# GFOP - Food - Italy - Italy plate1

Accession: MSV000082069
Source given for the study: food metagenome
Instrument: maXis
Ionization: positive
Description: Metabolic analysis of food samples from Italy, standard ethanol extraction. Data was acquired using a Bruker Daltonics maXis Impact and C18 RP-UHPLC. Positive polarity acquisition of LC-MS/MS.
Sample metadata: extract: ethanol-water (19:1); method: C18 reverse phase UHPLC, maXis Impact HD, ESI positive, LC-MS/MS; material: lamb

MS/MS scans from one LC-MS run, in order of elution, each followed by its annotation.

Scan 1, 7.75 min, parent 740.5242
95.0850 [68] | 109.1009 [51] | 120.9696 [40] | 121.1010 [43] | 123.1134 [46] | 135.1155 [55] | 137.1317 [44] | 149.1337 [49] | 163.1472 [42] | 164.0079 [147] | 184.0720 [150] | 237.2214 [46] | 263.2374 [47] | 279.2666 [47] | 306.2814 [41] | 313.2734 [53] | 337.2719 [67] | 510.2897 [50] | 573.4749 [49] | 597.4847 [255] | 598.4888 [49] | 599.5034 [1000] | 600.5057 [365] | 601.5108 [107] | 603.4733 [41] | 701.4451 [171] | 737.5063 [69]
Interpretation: The ion is C41H75NO8P+. Class: Glycerophospholipids. Confidence 1.00.
Peak formulas, by exact mass: 603.4733 C34H68O6P+; 599.5034 C39H67O4+; 597.4847 C32H70O7P+; 313.2734 C19H37O3+; 263.2374 C18H31O+; 237.2214 C16H29O+; 163.1472 C12H19+; 137.1317 C10H17+; 121.1010 C9H13+; 109.1009 C8H13+; 95.0850 C7H11+

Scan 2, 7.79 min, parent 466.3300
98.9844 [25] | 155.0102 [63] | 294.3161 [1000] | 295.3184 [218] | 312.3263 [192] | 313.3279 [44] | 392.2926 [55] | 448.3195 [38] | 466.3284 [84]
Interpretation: Ion C23H49NO6P+, likely [M+H]+ of C23H48NO6P; structure open. Class: Glycerophospholipids. Confidence 0.98.
Chance of each structure for C23H48NO6P [M+H]+: 0.09 CCCCCCCCC=CCCCCCCCCNCCOP(=O)(O)OCC(O)CO (in silico); 0.91 other
Peak formulas, by exact mass: 466.3284 C23H49NO6P+ (precursor); 392.2926 C20H43NO4P+; 312.3263 C20H42NO+; 294.3161 C20H40N+; 155.0102 C3H8O5P+

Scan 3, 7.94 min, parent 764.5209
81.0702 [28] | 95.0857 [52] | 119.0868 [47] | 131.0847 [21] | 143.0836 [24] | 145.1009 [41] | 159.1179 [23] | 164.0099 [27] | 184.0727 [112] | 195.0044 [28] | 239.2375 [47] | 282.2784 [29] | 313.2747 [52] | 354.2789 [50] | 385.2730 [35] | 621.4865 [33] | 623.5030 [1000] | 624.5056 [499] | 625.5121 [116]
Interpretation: The ion is C43H75NO8P+. Class: Glycerophospholipids. Confidence 0.99.
Peak formulas, by exact mass: 623.5030 C41H67O4+; 354.2789 C24H36NO+; 313.2747 C19H37O3+; 239.2375 C16H31O+; 145.1009 C11H13+; 95.0857 C7H11+

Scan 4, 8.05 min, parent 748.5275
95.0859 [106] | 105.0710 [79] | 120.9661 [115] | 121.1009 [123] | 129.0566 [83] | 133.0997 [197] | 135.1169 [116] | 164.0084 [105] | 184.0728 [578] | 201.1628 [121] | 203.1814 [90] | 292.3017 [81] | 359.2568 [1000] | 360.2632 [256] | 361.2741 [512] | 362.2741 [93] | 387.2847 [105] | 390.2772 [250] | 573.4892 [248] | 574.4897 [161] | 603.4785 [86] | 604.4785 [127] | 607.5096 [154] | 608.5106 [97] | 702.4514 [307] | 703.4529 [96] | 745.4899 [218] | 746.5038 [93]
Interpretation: The ion is C43H75NO7P+. Class: Glycerophospholipids. Confidence 0.96.
Peak formulas, by exact mass: 607.5096 C41H67O3+; 603.4785 C41H63O3+; 573.4892 C37H65O4+; 361.2741 C23H37O3+; 359.2568 C23H35O3+; 201.1628 C15H21+; 135.1169 C10H15+; 121.1009 C9H13+; 95.0859 C7H11+

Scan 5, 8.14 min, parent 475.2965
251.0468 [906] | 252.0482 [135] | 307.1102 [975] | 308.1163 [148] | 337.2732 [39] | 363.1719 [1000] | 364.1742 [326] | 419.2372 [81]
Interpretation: Ion C28H44O4P+, likely [M+H]+ of C28H43O4P; structure open. Class: Organic phosphoric acids and derivatives. Confidence 0.90.
Chance of each structure for C28H43O4P [M+H]+: 0.30 bis(2,4-ditert-butylphenyl) hydrogen phosphate, CC(C)(C)c1ccc(OP(=O)(O)Oc2ccc(C(C)(C)C)cc2C(C)(C)C)c(C(C)(C)C)c1; 0.07 bis(2,6-ditert-butylphenyl) hydrogen phosphate, CC(C)(C)c1cccc(C(C)(C)C)c1OP(=O)(O)Oc1c(C(C)(C)C)cccc1C(C)(C)C; 0.04 CC(C)(C)CC(C)(C)c1ccc(OP(=O)(O)Oc2ccc(C(C)(C)CC(C)(C)C)cc2)cc1; 0.03 bis(3,5-ditert-butylphenyl) hydrogen phosphate, CC(C)(C)c1cc(OP(=O)(O)Oc2cc(C(C)(C)C)cc(C(C)(C)C)c2)cc(C(C)(C)C)c1; 0.56 other
Peak formulas, by exact mass: 363.1719 C20H28O4P+; 307.1102 C16H20O4P+; 251.0468 C12H12O4P+

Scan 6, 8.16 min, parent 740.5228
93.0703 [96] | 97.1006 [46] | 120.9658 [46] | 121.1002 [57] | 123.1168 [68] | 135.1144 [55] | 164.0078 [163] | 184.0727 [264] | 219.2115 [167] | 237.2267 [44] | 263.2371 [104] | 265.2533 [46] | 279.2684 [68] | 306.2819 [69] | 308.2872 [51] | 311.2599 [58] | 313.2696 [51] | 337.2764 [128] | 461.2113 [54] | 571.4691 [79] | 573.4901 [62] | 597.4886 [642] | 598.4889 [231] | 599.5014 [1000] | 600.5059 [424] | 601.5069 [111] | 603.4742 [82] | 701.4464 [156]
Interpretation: The ion is C41H75NO8P+. Class: Glycerophospholipids. Confidence 0.99.
Peak formulas, by exact mass: 603.4742 C34H68O6P+; 599.5014 C39H67O4+; 597.4886 C39H65O4+; 337.2764 C24H35N+•; 279.2684 C19H35O+; 265.2533 C18H33O+; 263.2371 C18H31O+; 219.2115 C16H27+; 123.1168 C9H15+; 121.1002 C9H13+; 97.1006 C7H13+; 93.0703 C7H9+

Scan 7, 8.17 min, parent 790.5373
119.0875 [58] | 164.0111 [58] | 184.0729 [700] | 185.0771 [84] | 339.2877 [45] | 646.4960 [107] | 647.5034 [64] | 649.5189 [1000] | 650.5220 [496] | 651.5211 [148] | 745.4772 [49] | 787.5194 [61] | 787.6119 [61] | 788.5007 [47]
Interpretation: The ion is C45H77NO8P+. Class: Glycerophospholipids. Confidence 1.00.
Peak formulas, by exact mass: 745.4772 C43H70O8P+; 649.5189 C43H69O4+; 646.4960 C39H69NO4P+; 339.2877 C21H39O3+; 164.0111 C4H7NO4P+

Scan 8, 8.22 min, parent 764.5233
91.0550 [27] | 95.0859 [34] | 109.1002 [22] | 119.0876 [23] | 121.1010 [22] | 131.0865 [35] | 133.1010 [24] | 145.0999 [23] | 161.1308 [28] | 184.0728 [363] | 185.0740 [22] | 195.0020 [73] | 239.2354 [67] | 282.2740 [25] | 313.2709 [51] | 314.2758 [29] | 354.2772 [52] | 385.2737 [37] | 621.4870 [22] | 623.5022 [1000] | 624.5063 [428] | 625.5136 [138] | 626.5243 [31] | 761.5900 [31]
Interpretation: The ion is C43H75NO8P+. Confidence 0.99.
Peak formulas, by exact mass: 623.5022 C41H67O4+; 354.2772 C17H41NO4P+

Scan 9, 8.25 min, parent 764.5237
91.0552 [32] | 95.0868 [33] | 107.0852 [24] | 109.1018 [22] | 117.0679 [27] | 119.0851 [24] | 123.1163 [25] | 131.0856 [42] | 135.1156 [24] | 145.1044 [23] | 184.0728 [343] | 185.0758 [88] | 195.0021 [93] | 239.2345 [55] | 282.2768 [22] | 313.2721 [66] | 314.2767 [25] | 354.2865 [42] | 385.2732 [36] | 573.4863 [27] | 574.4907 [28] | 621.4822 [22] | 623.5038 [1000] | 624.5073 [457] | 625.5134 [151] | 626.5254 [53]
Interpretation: The ion is C43H75NO8P+. Confidence 0.99.
Peak formulas, by exact mass: 623.5038 C41H67O4+; 131.0856 C10H11+

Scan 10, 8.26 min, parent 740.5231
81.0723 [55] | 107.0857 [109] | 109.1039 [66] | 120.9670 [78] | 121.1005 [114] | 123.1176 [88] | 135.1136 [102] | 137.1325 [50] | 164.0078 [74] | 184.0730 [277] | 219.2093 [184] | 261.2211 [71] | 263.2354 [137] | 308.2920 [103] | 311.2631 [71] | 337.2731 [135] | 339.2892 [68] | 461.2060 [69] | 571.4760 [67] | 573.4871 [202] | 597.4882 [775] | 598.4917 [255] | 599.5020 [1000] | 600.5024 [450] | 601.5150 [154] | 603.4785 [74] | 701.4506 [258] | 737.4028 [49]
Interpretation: The ion is C41H75NO8P+. Class: Glycerophospholipids. Confidence 1.00.
Peak formulas, by exact mass: 599.5020 C39H67O4+; 573.4871 C37H65O4+; 339.2892 C21H39O3+; 337.2731 C21H37O3+; 261.2211 C18H29O+; 137.1325 C10H17+; 123.1176 C9H15+; 121.1005 C9H13+; 107.0857 C8H11+

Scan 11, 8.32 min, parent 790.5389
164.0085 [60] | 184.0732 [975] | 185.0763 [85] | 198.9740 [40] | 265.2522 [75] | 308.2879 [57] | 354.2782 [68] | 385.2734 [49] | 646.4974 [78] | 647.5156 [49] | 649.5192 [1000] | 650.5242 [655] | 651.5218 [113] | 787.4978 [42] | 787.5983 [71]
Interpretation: The ion is C45H77NO8P+. Confidence 1.00.
Peak formulas, by exact mass: 649.5192 C43H69O4+; 647.5156 C40H72O4P+; 646.4974 C39H69NO4P+; 385.2734 C25H37O3+; 265.2522 C18H33O+

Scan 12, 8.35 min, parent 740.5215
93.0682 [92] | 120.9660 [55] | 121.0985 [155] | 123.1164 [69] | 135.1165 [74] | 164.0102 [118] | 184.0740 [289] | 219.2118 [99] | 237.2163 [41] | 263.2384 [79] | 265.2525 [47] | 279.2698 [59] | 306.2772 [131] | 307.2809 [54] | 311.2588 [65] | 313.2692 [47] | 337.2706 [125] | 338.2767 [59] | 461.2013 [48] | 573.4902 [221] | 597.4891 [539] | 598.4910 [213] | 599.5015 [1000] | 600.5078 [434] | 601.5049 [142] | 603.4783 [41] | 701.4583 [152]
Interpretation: The ion is C41H75NO8P+. Class: Glycerophospholipids. Confidence 0.99.
Peak formulas, by exact mass: 599.5015 C39H67O4+; 597.4891 C39H65O4+; 311.2588 C19H35O3+; 265.2525 C18H33O+; 164.0102 C4H7NO4P+; 135.1165 C10H15+; 123.1164 C9H15+

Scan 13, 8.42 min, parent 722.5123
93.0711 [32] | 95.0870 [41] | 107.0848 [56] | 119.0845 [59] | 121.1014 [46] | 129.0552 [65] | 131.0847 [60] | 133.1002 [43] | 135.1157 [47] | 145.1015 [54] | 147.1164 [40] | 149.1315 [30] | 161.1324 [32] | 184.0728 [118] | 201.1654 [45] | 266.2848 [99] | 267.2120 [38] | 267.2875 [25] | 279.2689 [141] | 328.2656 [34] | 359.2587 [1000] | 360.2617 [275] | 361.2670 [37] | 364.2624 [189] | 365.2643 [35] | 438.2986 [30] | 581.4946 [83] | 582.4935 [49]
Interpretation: The ion is C41H73NO7P+. Class: Glycerophospholipids. Confidence 1.00.
Peak formulas, by exact mass: 581.4946 C39H65O3+; 359.2587 C23H35O3+; 279.2689 C19H35O+; 266.2848 C18H36N+; 147.1164 C11H15+; 145.1015 C11H13+; 133.1002 C10H13+; 131.0847 C10H11+; 129.0552 C6H9O3+; 121.1014 C9H13+; 119.0845 C9H11+; 107.0848 C8H11+

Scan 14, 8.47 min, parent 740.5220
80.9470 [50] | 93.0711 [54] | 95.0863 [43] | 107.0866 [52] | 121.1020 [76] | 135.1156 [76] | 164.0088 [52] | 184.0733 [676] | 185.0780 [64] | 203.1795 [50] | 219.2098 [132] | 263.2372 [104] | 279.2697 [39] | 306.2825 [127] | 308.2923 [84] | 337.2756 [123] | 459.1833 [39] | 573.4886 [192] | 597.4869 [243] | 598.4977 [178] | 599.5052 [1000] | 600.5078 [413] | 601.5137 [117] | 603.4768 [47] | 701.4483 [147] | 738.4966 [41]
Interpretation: The ion is C41H75NO8P+. Class: Glycerophospholipids. Confidence 1.00.
Peak formulas, by exact mass: 603.4768 C34H68O6P+; 599.5052 C39H67O4+; 598.4977 C35H69NO4P+; 573.4886 C37H65O4+; 263.2372 C18H31O+; 219.2098 C16H27+; 203.1795 C15H23+; 121.1020 C9H13+; 95.0863 C7H11+

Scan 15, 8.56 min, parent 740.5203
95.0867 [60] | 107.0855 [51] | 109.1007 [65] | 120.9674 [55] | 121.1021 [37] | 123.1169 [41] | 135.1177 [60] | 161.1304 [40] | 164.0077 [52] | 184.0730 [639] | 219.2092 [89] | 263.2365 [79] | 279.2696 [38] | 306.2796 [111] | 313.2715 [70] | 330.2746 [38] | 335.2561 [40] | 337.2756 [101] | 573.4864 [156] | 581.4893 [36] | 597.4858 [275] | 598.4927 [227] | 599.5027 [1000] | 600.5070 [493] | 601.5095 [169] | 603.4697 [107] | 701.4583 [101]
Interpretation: The ion is C41H75NO8P+. Class: Glycerophospholipids. Confidence 1.00.
Peak formulas, by exact mass: 599.5027 C39H67O4+; 598.4927 C39H66O4+•; 573.4864 C37H65O4+; 306.2796 C20H36NO+; 263.2365 C18H31O+; 135.1177 C10H15+; 123.1169 C9H15+; 109.1007 C8H13+; 107.0855 C8H11+

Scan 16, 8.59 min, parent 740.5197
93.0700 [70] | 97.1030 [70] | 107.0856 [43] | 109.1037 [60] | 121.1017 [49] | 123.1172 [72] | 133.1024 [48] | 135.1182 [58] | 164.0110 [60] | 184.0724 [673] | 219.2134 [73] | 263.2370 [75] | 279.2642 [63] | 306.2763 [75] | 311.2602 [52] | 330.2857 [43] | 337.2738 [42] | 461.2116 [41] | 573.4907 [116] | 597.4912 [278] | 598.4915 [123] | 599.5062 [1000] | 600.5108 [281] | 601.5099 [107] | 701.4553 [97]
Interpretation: The ion is C41H75NO8P+. Class: Glycerophospholipids. Confidence 1.00.
Peak formulas, by exact mass: 599.5062 C39H67O4+; 337.2738 C21H37O3+; 263.2370 C18H31O+; 164.0110 C4H7NO4P+; 123.1172 C9H15+; 121.1017 C9H13+; 107.0856 C8H11+; 93.0700 C7H9+

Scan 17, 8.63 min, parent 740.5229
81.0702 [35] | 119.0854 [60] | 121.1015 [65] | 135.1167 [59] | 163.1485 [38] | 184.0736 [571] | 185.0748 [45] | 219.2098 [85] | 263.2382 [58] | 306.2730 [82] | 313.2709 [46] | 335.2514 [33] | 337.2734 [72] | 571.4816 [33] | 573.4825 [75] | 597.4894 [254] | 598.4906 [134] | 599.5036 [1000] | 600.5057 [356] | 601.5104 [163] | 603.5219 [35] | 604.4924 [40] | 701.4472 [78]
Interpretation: The ion is C41H75NO8P+. Class: Glycerophospholipids. Confidence 1.00.
Peak formulas, by exact mass: 599.5036 C39H67O4+; 597.4894 C39H65O4+; 337.2734 C21H37O3+; 263.2382 C18H31O+; 219.2098 C16H27+; 135.1167 C10H15+; 121.1015 C9H13+; 119.0854 C9H11+

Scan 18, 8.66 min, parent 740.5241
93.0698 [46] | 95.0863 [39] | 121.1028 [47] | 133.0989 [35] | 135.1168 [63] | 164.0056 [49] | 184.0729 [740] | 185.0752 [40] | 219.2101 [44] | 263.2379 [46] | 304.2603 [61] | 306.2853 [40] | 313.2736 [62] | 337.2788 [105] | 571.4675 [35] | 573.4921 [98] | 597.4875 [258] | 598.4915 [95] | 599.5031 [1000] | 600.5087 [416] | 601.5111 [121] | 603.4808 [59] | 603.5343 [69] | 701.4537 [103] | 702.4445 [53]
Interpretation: The ion is C41H75NO8P+. Class: Glycerophospholipids. Confidence 1.00.
Peak formulas, by exact mass: 603.5343 C39H71O4+; 599.5031 C39H67O4+; 313.2736 C19H37O3+; 263.2379 C18H31O+; 219.2101 C16H27+; 135.1168 C10H15+; 93.0698 C7H9+

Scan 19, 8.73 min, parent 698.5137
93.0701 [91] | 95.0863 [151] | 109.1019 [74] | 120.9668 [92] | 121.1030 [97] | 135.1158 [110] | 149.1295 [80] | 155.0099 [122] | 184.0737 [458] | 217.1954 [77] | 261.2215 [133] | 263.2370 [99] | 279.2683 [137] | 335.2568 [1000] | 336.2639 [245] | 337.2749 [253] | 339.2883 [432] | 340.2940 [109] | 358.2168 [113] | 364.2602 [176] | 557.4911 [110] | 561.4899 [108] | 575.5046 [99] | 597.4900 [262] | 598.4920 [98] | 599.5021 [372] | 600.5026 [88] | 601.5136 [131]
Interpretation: The ion is C39H73NO7P+. Class: Glycerophospholipids. Confidence 1.00.
Peak formulas, by exact mass: 599.5021 C39H67O4+; 597.4900 C39H65O4+; 575.5046 C37H67O4+; 561.4899 C36H65O4+; 557.4911 C37H65O3+; 364.2602 C18H39NO4P+; 358.2168 C25H28NO+; 339.2883 C21H39O3+; 337.2749 C21H37O3+; 335.2568 C21H35O3+; 279.2683 C19H35O+; 263.2370 C18H31O+; 261.2215 C18H29O+; 217.1954 C16H25+; 155.0099 C3H8O5P+; 109.1019 C8H13+; 95.0863 C7H11+; 93.0701 C7H9+

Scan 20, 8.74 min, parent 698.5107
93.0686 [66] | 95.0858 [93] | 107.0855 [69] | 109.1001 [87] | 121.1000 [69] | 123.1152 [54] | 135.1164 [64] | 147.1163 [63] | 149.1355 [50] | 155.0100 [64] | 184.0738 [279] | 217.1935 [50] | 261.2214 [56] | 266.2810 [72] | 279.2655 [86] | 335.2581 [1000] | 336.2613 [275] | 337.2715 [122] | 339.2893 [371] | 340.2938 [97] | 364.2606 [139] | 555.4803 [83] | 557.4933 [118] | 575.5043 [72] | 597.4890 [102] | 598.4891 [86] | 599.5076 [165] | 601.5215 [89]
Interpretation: The ion is C39H73NO7P+. Class: Glycerophospholipids. Confidence 1.00.
Peak formulas, by exact mass: 601.5215 C39H69O4+; 597.4890 C39H65O4+; 575.5043 C37H67O4+; 557.4933 C37H65O3+; 364.2606 C18H39NO4P+; 339.2893 C21H39O3+; 335.2581 C21H35O3+; 261.2214 C18H29O+; 155.0100 C3H8O5P+; 147.1163 C11H15+; 135.1164 C10H15+; 107.0855 C8H11+; 95.0858 C7H11+

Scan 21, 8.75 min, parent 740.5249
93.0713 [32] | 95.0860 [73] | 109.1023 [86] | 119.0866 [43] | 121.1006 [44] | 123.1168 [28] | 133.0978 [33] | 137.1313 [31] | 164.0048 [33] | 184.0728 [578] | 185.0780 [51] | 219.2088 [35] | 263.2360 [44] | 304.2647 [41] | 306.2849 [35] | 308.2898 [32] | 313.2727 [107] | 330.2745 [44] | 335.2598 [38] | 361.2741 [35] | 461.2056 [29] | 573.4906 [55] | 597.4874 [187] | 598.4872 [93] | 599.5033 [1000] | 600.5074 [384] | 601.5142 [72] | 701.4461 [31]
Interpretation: The ion is C41H75NO8P+. Class: Glycerophospholipids. Confidence 1.00.
Peak formulas, by exact mass: 599.5033 C39H67O4+; 313.2727 C19H37O3+; 304.2647 C20H34NO+; 263.2360 C18H31O+; 121.1006 C9H13+; 95.0860 C7H11+

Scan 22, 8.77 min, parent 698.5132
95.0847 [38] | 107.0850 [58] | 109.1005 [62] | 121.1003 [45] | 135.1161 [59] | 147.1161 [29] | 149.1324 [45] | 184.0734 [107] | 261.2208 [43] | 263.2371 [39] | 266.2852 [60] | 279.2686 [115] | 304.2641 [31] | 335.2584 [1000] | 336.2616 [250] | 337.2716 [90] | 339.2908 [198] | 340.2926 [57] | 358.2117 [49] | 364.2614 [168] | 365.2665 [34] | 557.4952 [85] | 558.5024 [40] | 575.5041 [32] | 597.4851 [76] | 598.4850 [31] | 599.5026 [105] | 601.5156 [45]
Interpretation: The ion is C39H73NO7P+. Confidence 0.97.
Peak formulas, by exact mass: 599.5026 C39H67O4+; 557.4952 C37H65O3+; 364.2614 C18H39NO4P+; 339.2908 C21H39O3+; 335.2584 C21H35O3+; 279.2686 C19H35O+; 266.2852 C18H36N+; 261.2208 C18H29O+; 149.1324 C11H17+; 135.1161 C10H15+; 121.1003 C9H13+; 109.1005 C8H13+; 107.0850 C8H11+
